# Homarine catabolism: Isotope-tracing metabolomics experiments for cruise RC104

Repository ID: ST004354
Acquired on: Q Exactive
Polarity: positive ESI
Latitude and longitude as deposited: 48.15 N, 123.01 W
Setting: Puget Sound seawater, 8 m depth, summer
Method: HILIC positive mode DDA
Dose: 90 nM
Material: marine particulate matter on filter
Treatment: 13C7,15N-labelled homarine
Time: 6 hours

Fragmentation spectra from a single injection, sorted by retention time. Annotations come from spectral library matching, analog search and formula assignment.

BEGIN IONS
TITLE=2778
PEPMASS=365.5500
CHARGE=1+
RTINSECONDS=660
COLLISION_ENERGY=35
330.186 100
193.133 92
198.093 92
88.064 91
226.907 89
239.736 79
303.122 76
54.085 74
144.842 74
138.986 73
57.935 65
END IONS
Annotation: No annotation.

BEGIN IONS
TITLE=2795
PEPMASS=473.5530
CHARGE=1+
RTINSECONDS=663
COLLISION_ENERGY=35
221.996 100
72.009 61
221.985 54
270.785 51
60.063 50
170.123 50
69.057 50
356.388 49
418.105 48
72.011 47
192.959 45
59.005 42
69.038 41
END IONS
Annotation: Unknown.

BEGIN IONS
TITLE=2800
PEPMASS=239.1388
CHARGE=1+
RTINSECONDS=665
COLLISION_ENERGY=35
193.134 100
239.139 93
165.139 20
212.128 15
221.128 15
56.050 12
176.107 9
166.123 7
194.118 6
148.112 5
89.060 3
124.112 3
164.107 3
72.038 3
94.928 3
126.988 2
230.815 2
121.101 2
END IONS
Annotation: The ion is C12H19N2O3+. Likely class: Carboxylic acids and derivatives. (p = 0.98).
Candidates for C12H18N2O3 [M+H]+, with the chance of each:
  O=C(O)C1C2CNCC(C2)C2CCCC(=O)N21 0.04
  2-amino-6-(2-formyl-5-methylpyrrol-1-yl)hexanoic acid, Cc1ccc(C=O)n1CCCCC(N)C(=O)O (in silico) 0.04
  O=C(O)C1CC2(CN1)CC1(CCCC1)NC2=O 0.03
  none of these 0.89
Peaks:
  56.050 C3H6N+
  148.112 C10H14N+ (C2H5NO3 lost)
  165.139 C10H17N2+ (C2H2O3 lost)
  166.123 C10H16NO+ (C2H3NO2 lost)
  176.107 C11H14NO+ (CH5NO2 lost)
  193.134 C11H17N2O+ (CH2O2 lost)
  194.118 C11H16NO2+ (CH3NO lost)
  212.128 C11H18NO3+ (HCN lost)
  221.128 C12H17N2O2+ (H2O lost)
  239.139 C12H19N2O3+ precursor

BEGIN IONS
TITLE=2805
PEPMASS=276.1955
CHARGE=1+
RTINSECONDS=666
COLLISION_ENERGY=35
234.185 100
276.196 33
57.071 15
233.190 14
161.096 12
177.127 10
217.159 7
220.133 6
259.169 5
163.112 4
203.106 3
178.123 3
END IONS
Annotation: The ion is C17H26NO2+. (p = 0.93).
Candidates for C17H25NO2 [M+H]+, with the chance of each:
  CC(C)(C)c1cc(C2CC(=O)N2)cc(C(C)(C)C)c1O (in silico) 0.10
  3-(3,5-ditert-butyl-2-hydroxyphenyl)prop-2-enamide, CC(C)(C)c1cc(C=CC(N)=O)c(O)c(C(C)(C)C)c1 0.03
  none of these 0.87
Peaks:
  57.071 C4H9+
  161.096 C11H13O+
  177.127 C12H17O+ (C5H9NO lost)
  217.159 C15H21O+ (C2H5NO lost)
  220.133 C13H18NO2+ (C4H8 lost)
  233.190 C16H25O+ (HNCO lost)
  234.185 C15H24NO+ (C2H2O lost)
  259.169 C17H23O2+ (NH3 lost)
  276.196 C17H26NO2+ precursor

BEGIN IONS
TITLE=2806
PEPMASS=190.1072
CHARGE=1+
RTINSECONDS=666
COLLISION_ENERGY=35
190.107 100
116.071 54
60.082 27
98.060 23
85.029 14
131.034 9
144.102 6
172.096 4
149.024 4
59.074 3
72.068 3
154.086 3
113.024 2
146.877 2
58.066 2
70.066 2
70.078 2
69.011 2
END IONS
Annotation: The ion is C8H16NO4+. (p = 0.99).
Peaks:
  60.082 C3H10N+
  85.029 C4H5O2+
  98.060 C5H8NO+ (C3H8O3 lost)
  113.024 C5H5O3+ (C3H11NO lost)
  116.071 C5H10NO2+ (C3H6O2 lost)
  131.034 C5H7O4+ (C3H9N lost)
  144.102 C7H14NO2+ (CH2O2 lost)
  154.086 C8H12NO2+ (2 H2O lost)
  172.096 C8H14NO3+ (H2O lost)
  190.107 C8H16NO4+ precursor

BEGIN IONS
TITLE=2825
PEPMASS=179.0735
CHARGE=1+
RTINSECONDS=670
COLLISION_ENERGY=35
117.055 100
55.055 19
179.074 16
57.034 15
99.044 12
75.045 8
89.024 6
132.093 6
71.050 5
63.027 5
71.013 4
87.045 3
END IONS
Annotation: C7H14O3S, [M+H]+, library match (level 2). SMILES C[S+](C)CCC(O)CC(=O)[O-]. (Hydroxy acids and derivatives).
Peaks:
  55.055 C4H7+
  57.034 C3H5O+
  63.027 C2H7S+
  71.013 C3H3O2+
  71.050 C4H7O+
  75.045 C3H7O2+
  87.045 C4H7O2+ (C3H8OS lost)
  89.024 C3H5O3+ (C4H10S lost)
  99.044 C5H7O2+ (C2H8OS lost)
  117.055 C5H9O3+ (C2H6S lost)
  179.074 C7H15O3S+ precursor

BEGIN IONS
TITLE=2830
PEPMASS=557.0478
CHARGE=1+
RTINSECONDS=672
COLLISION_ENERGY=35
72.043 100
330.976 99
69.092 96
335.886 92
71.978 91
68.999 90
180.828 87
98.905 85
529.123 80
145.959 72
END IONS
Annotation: No annotation.

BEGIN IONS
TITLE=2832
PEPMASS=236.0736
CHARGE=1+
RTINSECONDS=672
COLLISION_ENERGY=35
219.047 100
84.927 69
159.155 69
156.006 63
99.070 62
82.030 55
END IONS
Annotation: Unknown.

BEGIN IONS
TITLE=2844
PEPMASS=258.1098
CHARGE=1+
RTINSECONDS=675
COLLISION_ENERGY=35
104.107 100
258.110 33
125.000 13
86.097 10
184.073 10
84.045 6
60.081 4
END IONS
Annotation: Glycero-3-phosphocholine, C8H21NO6P, [M]+, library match (level 2). SMILES O=P(O)(OCC[N+](C)(C)C)OCC(O)CO. Compound class: Lipids and lipid-like molecules > Glycerophospholipids.
Peaks:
  60.081 C3H10N+
  86.097 C5H12N+
  104.107 C5H14NO+
  125.000 C2H6O4P+
  184.073 C5H15NO4P+ (C3H6O2 lost)
  258.110 C8H21NO6P+ precursor

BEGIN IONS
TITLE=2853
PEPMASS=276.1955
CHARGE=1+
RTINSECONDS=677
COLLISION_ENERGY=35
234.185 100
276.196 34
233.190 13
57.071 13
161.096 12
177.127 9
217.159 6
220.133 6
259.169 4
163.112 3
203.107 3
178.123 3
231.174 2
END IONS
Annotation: The ion is C17H26NO2+. (p = 0.93).
Candidates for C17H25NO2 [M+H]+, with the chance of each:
  CC(C)(C)c1cc(C2CC(=O)N2)cc(C(C)(C)C)c1O (in silico) 0.10
  3-(3,5-ditert-butyl-2-hydroxyphenyl)prop-2-enamide, CC(C)(C)c1cc(C=CC(N)=O)c(O)c(C(C)(C)C)c1 0.03
  none of these 0.87
Peaks:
  57.071 C4H9+
  161.096 C11H13O+
  177.127 C12H17O+ (C5H9NO lost)
  217.159 C15H21O+ (C2H5NO lost)
  220.133 C13H18NO2+ (C4H8 lost)
  233.190 C16H25O+ (HNCO lost)
  234.185 C15H24NO+ (C2H2O lost)
  259.169 C17H23O2+ (NH3 lost)
  276.196 C17H26NO2+ precursor

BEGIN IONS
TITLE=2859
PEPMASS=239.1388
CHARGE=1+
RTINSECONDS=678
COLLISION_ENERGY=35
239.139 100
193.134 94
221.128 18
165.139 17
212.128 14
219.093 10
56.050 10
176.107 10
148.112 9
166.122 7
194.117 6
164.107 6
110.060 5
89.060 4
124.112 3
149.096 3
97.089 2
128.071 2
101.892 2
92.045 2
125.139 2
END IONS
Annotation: The ion is C12H19N2O3+. Likely class: Carboxylic acids and derivatives. (p = 0.98).
Candidates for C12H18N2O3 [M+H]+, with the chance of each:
  O=C(O)C1C2CNCC(C2)C2CCCC(=O)N21 0.04
  2-amino-6-(2-formyl-5-methylpyrrol-1-yl)hexanoic acid, Cc1ccc(C=O)n1CCCCC(N)C(=O)O (in silico) 0.04
  O=C(O)C1CC2(CN1)CC1(CCCC1)NC2=O 0.03
  none of these 0.89
Peaks:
  56.050 C3H6N+
  110.060 C6H8NO+
  148.112 C10H14N+ (C2H5NO3 lost)
  164.107 C10H14NO+ (C2H5NO2 lost)
  165.139 C10H17N2+ (C2H2O3 lost)
  166.122 C10H16NO+ (C2H3NO2 lost)
  176.107 C11H14NO+ (CH5NO2 lost)
  193.134 C11H17N2O+ (CH2O2 lost)
  194.117 C11H16NO2+ (CH3NO lost)
  212.128 C11H18NO3+ (HCN lost)
  221.128 C12H17N2O2+ (H2O lost)
  239.139 C12H19N2O3+ precursor

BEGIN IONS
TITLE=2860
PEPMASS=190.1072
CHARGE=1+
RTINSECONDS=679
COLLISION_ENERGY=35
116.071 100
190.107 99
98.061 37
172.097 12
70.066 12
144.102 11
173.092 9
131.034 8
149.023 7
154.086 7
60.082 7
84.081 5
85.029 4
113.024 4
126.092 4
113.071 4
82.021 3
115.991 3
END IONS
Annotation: The ion is C8H16NO4+. Likely class: Carboxylic acids and derivatives. (p = 1.00).
Peaks:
  60.082 C3H10N+
  70.066 C4H8N+
  84.081 C5H10N+
  98.061 C5H8NO+ (C3H8O3 lost)
  116.071 C5H10NO2+ (C3H6O2 lost)
  131.034 C5H7O4+ (C3H9N lost)
  144.102 C7H14NO2+ (CH2O2 lost)
  154.086 C8H12NO2+ (2 H2O lost)
  172.097 C8H14NO3+ (H2O lost)
  190.107 C8H16NO4+ precursor

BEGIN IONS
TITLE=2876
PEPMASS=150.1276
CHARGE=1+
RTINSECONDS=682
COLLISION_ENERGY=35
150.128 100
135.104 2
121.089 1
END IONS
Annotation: The ion is C10H16N+. (p = 1.00).
Peaks:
  121.089 C8H11N+•
  135.104 C9H13N+•
  150.128 C10H16N+ precursor

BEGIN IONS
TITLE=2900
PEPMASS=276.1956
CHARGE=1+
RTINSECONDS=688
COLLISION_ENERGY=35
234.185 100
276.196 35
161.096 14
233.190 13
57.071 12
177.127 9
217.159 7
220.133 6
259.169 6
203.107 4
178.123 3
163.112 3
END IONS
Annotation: The ion is C17H26NO2+. (p = 0.93).
Peaks:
  57.071 C4H9+
  161.096 C11H13O+
  177.127 C12H17O+ (C5H9NO lost)
  217.159 C15H21O+ (C2H5NO lost)
  220.133 C13H18NO2+ (C4H8 lost)
  233.190 C16H25O+ (HNCO lost)
  234.185 C15H24NO+ (C2H2O lost)
  259.169 C17H23O2+ (NH3 lost)
  276.196 C17H26NO2+ precursor

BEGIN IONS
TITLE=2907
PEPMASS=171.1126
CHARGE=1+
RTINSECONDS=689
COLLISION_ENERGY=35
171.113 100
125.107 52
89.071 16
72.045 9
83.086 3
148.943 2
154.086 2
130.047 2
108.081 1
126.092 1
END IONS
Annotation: Likely formula C8H14N2O2 ([M+H]+, ion C8H15N2O2+). Likely class: Carboxylic acids and derivatives. (p = 0.85).
Peaks:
  72.045 C3H6NO+ (C5H9NO lost)
  83.086 C6H11+ (C2H4N2O2 lost)
  89.071 C3H9N2O+ (C5H6O lost)
  125.107 C7H13N2+ (CH2O2 lost)
  171.113 C8H15N2O2+ precursor

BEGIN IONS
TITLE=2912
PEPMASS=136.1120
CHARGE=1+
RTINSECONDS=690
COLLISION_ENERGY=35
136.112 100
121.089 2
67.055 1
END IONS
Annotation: The ion is C9H14N+. (p = 1.00).
Peaks:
  67.055 C5H7+ (C4H7N lost)
  121.089 C8H11N+•
  136.112 C9H14N+ precursor

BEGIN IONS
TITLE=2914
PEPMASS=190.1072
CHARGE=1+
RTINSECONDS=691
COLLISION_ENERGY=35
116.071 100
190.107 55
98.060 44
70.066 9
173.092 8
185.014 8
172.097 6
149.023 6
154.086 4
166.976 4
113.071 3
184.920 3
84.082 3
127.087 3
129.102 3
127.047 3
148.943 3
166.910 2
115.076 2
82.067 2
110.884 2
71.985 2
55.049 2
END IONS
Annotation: The ion is C8H16NO4+. Likely class: Carboxylic acids and derivatives. (p = 1.00).
Peaks:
  70.066 C4H8N+
  98.060 C5H8NO+ (C3H8O3 lost)
  116.071 C5H10NO2+ (C3H6O2 lost)
  154.086 C8H12NO2+ (2 H2O lost)
  172.097 C8H14NO3+ (H2O lost)
  190.107 C8H16NO4+ precursor

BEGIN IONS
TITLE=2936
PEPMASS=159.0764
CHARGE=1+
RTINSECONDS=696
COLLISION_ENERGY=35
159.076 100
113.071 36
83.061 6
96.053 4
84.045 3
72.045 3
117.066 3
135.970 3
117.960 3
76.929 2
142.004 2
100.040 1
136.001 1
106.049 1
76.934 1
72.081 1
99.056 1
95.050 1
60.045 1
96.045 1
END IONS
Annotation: [M+H]+, C6H10N2O3, CC1=NC(C(=O)O)C(O)CN1, 5-hydroxyectoine [level 2]. (Organic acids and derivatives / Carboxylic acids and derivatives).
Peaks:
  60.045 C2H6NO+ (C4H5NO2 lost)
  72.045 C3H6NO+ (C3H5NO2 lost)
  83.061 C4H7N2+ (C2H4O3 lost)
  84.045 C4H6NO+ (C2H5NO2 lost)
  96.045 C5H6NO+ (CH5NO2 lost)
  99.056 C4H7N2O+ (C2H4O2 lost)
  100.040 C4H6NO2+ (C2H5NO lost)
  113.071 C5H9N2O+ (CH2O2 lost)
  117.066 C4H9N2O2+ (C2H2O lost)
  159.076 C6H11N2O3+ precursor

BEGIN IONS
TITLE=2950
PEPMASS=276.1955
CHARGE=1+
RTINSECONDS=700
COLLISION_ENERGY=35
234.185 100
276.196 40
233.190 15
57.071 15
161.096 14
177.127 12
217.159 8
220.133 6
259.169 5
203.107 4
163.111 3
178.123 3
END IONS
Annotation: The ion is C17H26NO2+. (p = 0.93).
Candidates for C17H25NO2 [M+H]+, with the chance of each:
  CC(C)(C)c1cc(C2CC(=O)N2)cc(C(C)(C)C)c1O (in silico) 0.10
  3-(3,5-ditert-butyl-2-hydroxyphenyl)prop-2-enamide, CC(C)(C)c1cc(C=CC(N)=O)c(O)c(C(C)(C)C)c1 0.03
  none of these 0.87
Peaks:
  57.071 C4H9+
  161.096 C11H13O+
  177.127 C12H17O+ (C5H9NO lost)
  217.159 C15H21O+ (C2H5NO lost)
  220.133 C13H18NO2+ (C4H8 lost)
  233.190 C16H25O+ (HNCO lost)
  234.185 C15H24NO+ (C2H2O lost)
  276.196 C17H26NO2+ precursor

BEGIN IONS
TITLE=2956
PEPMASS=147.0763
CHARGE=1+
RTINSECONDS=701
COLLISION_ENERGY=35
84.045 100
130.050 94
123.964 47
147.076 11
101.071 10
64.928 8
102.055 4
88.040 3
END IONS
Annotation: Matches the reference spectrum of Glutamine. Formula C5H10N2O3, ion [M+H]+, structure NC(=O)CCC(N)C(=O)O. Compound class: Organic acids and derivatives / Carboxylic acids and derivatives.
Peaks:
  84.045 C4H6NO+ (CH5NO2 lost)
  101.071 C4H9N2O+ (CH2O2 lost)
  102.055 C4H8NO2+ (CH3NO lost)
  130.050 C5H8NO3+ (NH3 lost)
  147.076 C5H11N2O3+ precursor

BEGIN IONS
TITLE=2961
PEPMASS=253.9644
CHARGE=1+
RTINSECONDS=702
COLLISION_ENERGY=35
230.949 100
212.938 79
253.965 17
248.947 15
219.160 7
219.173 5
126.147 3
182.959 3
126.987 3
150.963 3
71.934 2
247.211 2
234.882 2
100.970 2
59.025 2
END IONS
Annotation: No confident match or formula.

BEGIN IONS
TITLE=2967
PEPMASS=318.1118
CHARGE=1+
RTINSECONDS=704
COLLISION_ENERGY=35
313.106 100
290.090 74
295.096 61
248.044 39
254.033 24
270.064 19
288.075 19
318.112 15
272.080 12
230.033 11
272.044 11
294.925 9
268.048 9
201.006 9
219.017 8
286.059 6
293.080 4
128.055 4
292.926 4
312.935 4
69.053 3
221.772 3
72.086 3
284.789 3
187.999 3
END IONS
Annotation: Not annotated.
